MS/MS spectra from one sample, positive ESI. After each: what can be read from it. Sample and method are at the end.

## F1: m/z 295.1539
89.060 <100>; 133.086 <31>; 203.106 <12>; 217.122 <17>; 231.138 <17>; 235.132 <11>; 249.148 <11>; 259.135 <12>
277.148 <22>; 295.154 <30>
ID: Ion C16H23O5+, likely [M+H]+ of C16H22O5; structure open. Estimated probability 0.95. It comes off at 349 s.
Annotated peaks: 295.154 C16H23O5+ (precursor) | 249.148 C15H21O3+ loss of CH2O2 | 231.138 C15H19O2+ loss of CH2O2 + H2O | 217.122 C14H17O2+ loss of C2H6O3 | 203.106 C13H15O2+ loss of C3H8O3 | 89.060 C4H9O2+

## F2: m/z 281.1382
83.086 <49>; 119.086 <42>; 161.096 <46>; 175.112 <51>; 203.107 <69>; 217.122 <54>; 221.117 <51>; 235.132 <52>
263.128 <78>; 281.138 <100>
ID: Ion C15H21O5+, likely [M+H]+ of C15H20O5; structure open. Estimated probability 0.83. It comes off at 355 s.
Annotated peaks: 281.138 C15H21O5+ (precursor) | 263.128 C15H19O4+ loss of H2O | 235.132 C14H19O3+ loss of CH2O2 | 221.117 C13H17O3+ loss of C2H4O2 | 217.122 C14H17O2+ loss of CH2O2 + H2O | 203.107 C13H15O2+ loss of C2H6O3 | 175.112 C12H15O+ loss of C3H6O4 | 161.096 C11H13O+ loss of C4H8O4 | 119.086 C9H11+ loss of C6H10O5 | 83.086 C6H11+ loss of C9H10O5

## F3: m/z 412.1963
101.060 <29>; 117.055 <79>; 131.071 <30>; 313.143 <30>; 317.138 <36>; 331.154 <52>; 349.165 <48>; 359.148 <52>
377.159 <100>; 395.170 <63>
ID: Ion C20H30NO8+, likely [M+NH4]+ of C20H26O8; structure open. Estimated probability 0.92. It comes off at 352 s.
Annotated peaks: 395.170 C20H27O8+ loss of NH3 | 377.159 C20H25O7+ loss of H2O + NH3 | 359.148 C20H23O6+ loss of 2 H2O + NH3 | 349.165 C19H25O6+ loss of CH5NO2 | 331.154 C19H23O5+ loss of CH7NO3 | 317.138 C18H21O5+ loss of C2H9NO3 | 313.143 C19H21O4+ loss of CH9NO4 | 131.071 C6H11O3+ | 117.055 C5H9O3+ | 101.060 C5H9O2+

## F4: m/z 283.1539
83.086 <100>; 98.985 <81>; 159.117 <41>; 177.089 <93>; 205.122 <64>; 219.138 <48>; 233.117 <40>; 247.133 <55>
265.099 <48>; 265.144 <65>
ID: Ion C15H23O5+, likely [M+H]+ of C15H22O5; structure open. Estimated probability 1.00. It comes off at 351 s.
Possible structures for C15H22O5 [M+H]+ (probability): artemisinin, CC1CCC2C(C)C(=O)OC3OC4(C)CCC1C32OO4: 0.44 | CCC1C(=O)OC2OC3(C)CCC4CCCC1C42OO3: 0.11 | CC1CCC2C(C)C(=O)OC3OC4CC1C32OC4(C)O: 0.08 | CC1CCC2CC(=O)OC3(C)OC4(C)CCC1C23OO4: 0.05 | other: 0.32
Annotated peaks: 265.144 C15H21O4+ loss of H2O | 247.133 C15H19O3+ loss of 2 H2O | 233.117 C14H17O3+ loss of CH6O2 | 219.138 C14H19O2+ loss of CH2O2 + H2O | 205.122 C13H17O2+ loss of C2H6O3 | 159.117 C12H15+ loss of C3H8O5 | 83.086 C6H11+

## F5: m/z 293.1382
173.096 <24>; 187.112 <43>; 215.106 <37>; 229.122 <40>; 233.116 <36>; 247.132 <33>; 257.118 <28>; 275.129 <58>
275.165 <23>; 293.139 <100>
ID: Composition C16H21O5+; not identified further. Estimated probability 1.00. It comes off at 355 s.
Annotated peaks: 293.139 C16H21O5+ (precursor) | 275.129 C16H19O4+ loss of H2O | 257.118 C16H17O3+ loss of 2 H2O | 247.132 C15H19O3+ loss of CH2O2 | 229.122 C15H17O2+ loss of CH2O2 + H2O | 215.106 C14H15O2+ loss of C2H6O3 | 187.112 C13H15O+ loss of C3H6O4 | 173.096 C12H13O+ loss of C4H8O4

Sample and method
Source given for the study: environmental samples
Mass spectrometer: Q Exactive
Preparation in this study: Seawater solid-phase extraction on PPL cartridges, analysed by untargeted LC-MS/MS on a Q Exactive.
Material: coastal sea water DOM
Extract: PPL solid-phase extraction
Data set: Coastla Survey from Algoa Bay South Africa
